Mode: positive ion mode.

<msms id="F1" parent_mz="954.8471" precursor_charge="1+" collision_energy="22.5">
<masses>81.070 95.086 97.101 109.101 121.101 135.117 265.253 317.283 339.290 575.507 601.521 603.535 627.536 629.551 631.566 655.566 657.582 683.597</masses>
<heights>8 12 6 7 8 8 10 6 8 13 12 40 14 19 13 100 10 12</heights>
<annotation>"C6H9+" "C7H11+" "C7H13+" "C8H13+" "C9H13+" "C10H15+" "C18H33O+" "C22H37O+" "C21H39O3+" "C37H67O4+" "C39H69O4+" "C39H71O4+" "C41H71O4+" "C41H73O4+" "C41H75O4+" "C43H75O4+" "C43H77O4+" "C45H79O4+"</annotation>
</msms>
[M+NH4]+ of TG 58:5, C61H108O6 (rule-based lipid annotation). Retention time: 880 s.

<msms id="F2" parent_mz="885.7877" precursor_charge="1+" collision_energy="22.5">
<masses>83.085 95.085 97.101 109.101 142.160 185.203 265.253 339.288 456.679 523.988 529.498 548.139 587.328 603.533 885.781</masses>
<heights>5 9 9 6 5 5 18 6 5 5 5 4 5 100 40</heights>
<annotation>"C6H11+" "C7H11+" "C7H13+" "C8H13+" "" "" "C18H33O+" "C21H39O3+" "" "" "C36H65O2+" "" "" "C39H71O4+" "C57H105O6+ (precursor)"</annotation>
</msms>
Ion formula probably C57H105O6+. Retention time: 875 s.

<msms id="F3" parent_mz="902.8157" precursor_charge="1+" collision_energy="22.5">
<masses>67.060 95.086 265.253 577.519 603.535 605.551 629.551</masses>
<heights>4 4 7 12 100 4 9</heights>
<annotation>"" "C7H11+" "C18H33O+" "C37H69O4+" "C39H71O4+" "C39H73O4+" "C41H73O4+"</annotation>
</msms>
[M+NH4]+ of TG 54:3, C57H104O6 (rule-based lipid annotation). Retention time: 879 s.

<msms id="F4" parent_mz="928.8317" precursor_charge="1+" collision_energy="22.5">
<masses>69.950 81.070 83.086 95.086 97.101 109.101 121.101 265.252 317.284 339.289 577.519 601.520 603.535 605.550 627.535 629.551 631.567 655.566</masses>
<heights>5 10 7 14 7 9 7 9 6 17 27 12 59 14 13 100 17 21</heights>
<annotation>"" "C6H9+" "C6H11+" "C7H11+" "C7H13+" "C8H13+" "C9H13+" "C18H33O+" "C22H37O+" "C21H39O3+" "C37H69O4+" "C39H69O4+" "C39H71O4+" "C39H73O4+" "C41H71O4+" "C41H73O4+" "C41H75O4+" "C43H75O4+"</annotation>
</msms>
[M+NH4]+ of TG 56:4, C59H106O6 (rule-based lipid annotation). Retention time: 882 s.

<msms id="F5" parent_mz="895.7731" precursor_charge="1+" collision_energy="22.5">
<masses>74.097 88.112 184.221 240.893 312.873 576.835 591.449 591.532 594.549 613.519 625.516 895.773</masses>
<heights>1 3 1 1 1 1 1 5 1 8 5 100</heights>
<annotation>"" "" "" "" "" "" "" "" "" "" "C39H70NaO4+" "C56H104NaO6+ (precursor)"</annotation>
</msms>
Likely formula C56H104O6 ([M+Na]+, ion C56H104NaO6+). Class: Glycerolipids. (p = 0.92). Retention time: 882 s.

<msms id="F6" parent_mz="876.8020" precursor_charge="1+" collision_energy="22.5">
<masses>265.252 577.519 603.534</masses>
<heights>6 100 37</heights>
<annotation>"C18H33O+" "C37H69O4+" "C39H71O4+"</annotation>
</msms>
Level 3: TG 52:2 | C55H102O6 | [M+NH4]+. Only the total of carbons and double bonds is known. Retention time: 877 s.

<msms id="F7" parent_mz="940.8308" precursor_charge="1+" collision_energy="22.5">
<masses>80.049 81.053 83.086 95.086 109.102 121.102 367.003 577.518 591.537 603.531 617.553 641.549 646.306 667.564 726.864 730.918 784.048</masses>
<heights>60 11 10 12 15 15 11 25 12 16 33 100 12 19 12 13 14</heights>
<annotation>"" "" "C6H11+" "C7H11+" "C8H13+" "C9H13+" "" "C37H69O4+" "C38H71O4+" "C39H71O4+" "C40H73O4+" "C42H73O4+" "" "C44H75O4+" "" "" ""</annotation>
</msms>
Ion formula C60H110NO6+; adduct and structure open. (p = 0.92). Retention time: 876 s.

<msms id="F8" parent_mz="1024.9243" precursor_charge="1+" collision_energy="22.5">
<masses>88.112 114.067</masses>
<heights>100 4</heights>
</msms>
No annotation. Retention time: 882 s.

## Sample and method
Organism: Homo sapiens
Instrument: Thermo Q Exactive Orbitrap
Strain: HepG2
Time: 24 h
Method: Reversed phase; Acquity CSH C18 (100 x 2.1mm, 1.7um)
Material: HepG2 cells
Treatment: untreated control
Sample metadata: variable: Control
Study: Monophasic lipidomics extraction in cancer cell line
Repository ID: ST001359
